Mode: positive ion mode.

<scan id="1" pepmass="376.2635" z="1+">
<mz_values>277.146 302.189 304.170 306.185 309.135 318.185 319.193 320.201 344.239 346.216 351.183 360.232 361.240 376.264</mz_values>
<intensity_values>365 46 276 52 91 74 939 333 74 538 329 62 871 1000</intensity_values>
<ion>"C19H19NO+•" "C22H24N+ loss of C4H10O" "C21H22NO+ loss of C5H12" "C21H24NO+ loss of C5H10" "" "C22H24NO+ loss of C4H10" "C22H25NO+•" "C22H26NO+ loss of C4H8" "" "C24H28NO+ loss of C2H6" "" "C25H30NO+ loss of CH4" "C25H31NO+•" "precursor"</ion>
</scan>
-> Ion formula C26H34NO+; adduct and structure open. (p = 0.98). It comes off at 1260 s.

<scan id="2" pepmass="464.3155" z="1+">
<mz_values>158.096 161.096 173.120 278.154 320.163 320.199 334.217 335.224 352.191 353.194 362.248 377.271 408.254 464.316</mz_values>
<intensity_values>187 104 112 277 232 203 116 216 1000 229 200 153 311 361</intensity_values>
<ion>"C11H12N+" "C11H13O+" "C12H15N+•" "C19H20NO+" "" "" "C23H28NO+" "C23H29NO+•" "C22H26NO3+" "" "C25H32NO+" "C26H35NO+•" "C26H34NO3+ loss of C4H8" "precursor"</ion>
</scan>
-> Ion formula C30H42NO3+; adduct and structure open. (p = 0.92). It comes off at 1271 s.

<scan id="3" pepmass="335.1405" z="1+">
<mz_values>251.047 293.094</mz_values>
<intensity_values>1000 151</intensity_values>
<ion>"C12H12O4P+ loss of C6H12" "C15H18O4P+ loss of C3H6"</ion>
</scan>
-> Likely formula C18H23O4P ([M+H]+, ion C18H24O4P+). (p = 0.98). It comes off at 1274 s.
Possible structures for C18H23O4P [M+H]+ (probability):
- 0.06 bis(2-propan-2-ylphenyl) hydrogen phosphate, CC(C)c1ccccc1OP(=O)(O)Oc1ccccc1C(C)C
- 0.06 bis(4-propan-2-ylphenyl) hydrogen phosphate, CC(C)c1ccc(OP(=O)(O)Oc2ccc(C(C)C)cc2)cc1
- 0.06 bis(3-propan-2-ylphenyl) hydrogen phosphate, CC(C)c1cccc(OP(=O)(O)Oc2cccc(C(C)C)c2)c1
- 0.82 none of these

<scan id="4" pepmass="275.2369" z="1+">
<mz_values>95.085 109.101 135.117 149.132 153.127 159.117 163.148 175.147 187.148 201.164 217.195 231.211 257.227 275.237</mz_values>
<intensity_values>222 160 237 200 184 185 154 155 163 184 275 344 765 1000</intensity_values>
<ion>"C7H11+" "C8H13+" "C10H15+" "C11H17+" "C10H17O+" "C12H15+" "C12H19+" "C13H19+" "C14H19+ loss of C5H12O" "C15H21+ loss of C4H10O" "C16H25+ loss of C3H6O" "C17H27+ loss of C2H4O" "C19H29+ loss of H2O" "precursor"</ion>
</scan>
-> Ion formula C19H31O+; adduct and structure open. (p = 1.00). It comes off at 1294 s.

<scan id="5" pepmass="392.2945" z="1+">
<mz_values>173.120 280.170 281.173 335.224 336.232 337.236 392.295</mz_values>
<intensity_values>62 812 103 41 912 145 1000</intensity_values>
<ion>"" "C19H22NO+" "" "" "C23H30NO+ loss of C4H8" "" "precursor"</ion>
</scan>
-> Likely formula C27H37NO ([M+H]+, ion C27H38NO+). (p = 0.80). It comes off at 1302 s.

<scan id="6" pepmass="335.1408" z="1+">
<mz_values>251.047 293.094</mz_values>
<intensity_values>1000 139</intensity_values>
<ion>"C12H12O4P+ loss of C6H12" "C15H18O4P+ loss of C3H6"</ion>
</scan>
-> Likely formula C18H23O4P ([M+H]+, ion C18H24O4P+). (p = 0.98). It comes off at 1320 s.
Possible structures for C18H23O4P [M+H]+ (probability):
- 0.06 bis(2-propan-2-ylphenyl) hydrogen phosphate, CC(C)c1ccccc1OP(=O)(O)Oc1ccccc1C(C)C
- 0.06 bis(4-propan-2-ylphenyl) hydrogen phosphate, CC(C)c1ccc(OP(=O)(O)Oc2ccc(C(C)C)cc2)cc1
- 0.06 bis(3-propan-2-ylphenyl) hydrogen phosphate, CC(C)c1cccc(OP(=O)(O)Oc2cccc(C(C)C)c2)c1
- 0.82 none of these

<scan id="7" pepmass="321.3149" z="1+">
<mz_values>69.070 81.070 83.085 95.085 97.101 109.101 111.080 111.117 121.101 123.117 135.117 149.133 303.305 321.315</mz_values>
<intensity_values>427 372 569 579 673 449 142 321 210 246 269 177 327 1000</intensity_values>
<ion>"C5H9+" "C6H9+" "C6H11+" "C7H11+" "C7H13+" "C8H13+" "C7H11O+" "C8H15+" "C9H13+" "C9H15+" "C10H15+" "C11H17+" "C22H39+ loss of H2O" "precursor"</ion>
</scan>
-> Ion formula C22H41O+; adduct and structure open. (p = 0.99). It comes off at 1330 s.

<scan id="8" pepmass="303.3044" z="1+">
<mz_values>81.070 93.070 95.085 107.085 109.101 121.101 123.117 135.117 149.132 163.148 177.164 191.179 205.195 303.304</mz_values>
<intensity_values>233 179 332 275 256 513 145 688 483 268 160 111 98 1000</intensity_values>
<ion>"C6H9+" "C7H9+" "C7H11+" "C8H11+" "C8H13+" "C9H13+" "C9H15+" "C10H15+" "C11H17+" "C12H19+" "C13H21+" "C14H23+" "C15H25+ loss of C7H14" "precursor"</ion>
</scan>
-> Ion formula C22H39+; adduct and structure open. May be an in-source fragment. (p = 1.00). It comes off at 1331 s.

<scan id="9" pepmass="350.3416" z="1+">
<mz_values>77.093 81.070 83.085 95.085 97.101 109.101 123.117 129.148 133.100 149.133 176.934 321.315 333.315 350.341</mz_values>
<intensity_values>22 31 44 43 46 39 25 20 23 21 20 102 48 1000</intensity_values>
<ion>"" "C6H9+" "C6H11+" "C7H11+" "C7H13+" "C8H13+" "C9H15+" "" "C10H13+" "C11H17+" "" "C22H41O+ loss of CH3N" "C23H41O+ loss of NH3" "precursor"</ion>
</scan>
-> Ion formula C23H44NO+; adduct and structure open. (p = 0.99). It comes off at 1346 s.

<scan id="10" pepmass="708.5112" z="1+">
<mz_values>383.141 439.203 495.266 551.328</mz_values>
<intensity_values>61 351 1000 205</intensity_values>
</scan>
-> Unknown. It comes off at 1375 s.

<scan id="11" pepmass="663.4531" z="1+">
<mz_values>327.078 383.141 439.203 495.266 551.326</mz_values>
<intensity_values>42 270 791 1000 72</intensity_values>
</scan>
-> No confident match or formula. It comes off at 1383 s.

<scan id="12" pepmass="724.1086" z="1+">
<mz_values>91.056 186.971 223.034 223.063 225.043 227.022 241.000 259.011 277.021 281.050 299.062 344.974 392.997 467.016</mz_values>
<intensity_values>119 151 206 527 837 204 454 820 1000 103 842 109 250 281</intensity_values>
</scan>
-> No annotation. It comes off at 1400 s.

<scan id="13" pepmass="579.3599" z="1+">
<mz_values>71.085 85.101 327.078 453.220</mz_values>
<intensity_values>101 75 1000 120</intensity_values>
<ion>"C5H11+" "C6H13+" "C18H16O4P+" ""</ion>
</scan>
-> Likely formula C36H51O4P ([M+H]+, ion C36H52O4P+). Class: Organic phosphoric acids and derivatives. (p = 0.95). It comes off at 1437 s.
Possible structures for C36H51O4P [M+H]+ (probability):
- 0.05 bis(4-nonylphenyl) phenyl phosphate, CCCCCCCCCc1ccc(OP(=O)(Oc2ccccc2)Oc2ccc(CCCCCCCCC)cc2)cc1
- 0.05 bis(2-nonylphenyl) phenyl phosphate, CCCCCCCCCc1ccccc1OP(=O)(Oc1ccccc1)Oc1ccccc1CCCCCCCCC
- 0.90 none of these

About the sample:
Source given for the study: environmental samples
MS platform: Q Exactive
Preparation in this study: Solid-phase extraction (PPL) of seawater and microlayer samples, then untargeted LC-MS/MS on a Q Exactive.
Extract: solid-phase extraction (PPL)
Material: dissolved organic matter
Setting: seaspray mesocosm
Title: Environmental MEtabolomics from SEASCAPE Ocean Seaspray Mesocosm Experiment 2019
Tags: Environmental Metabolomics, Seaspray Aerosol, DOM, Dissolved Organic Matter, Exometabolome
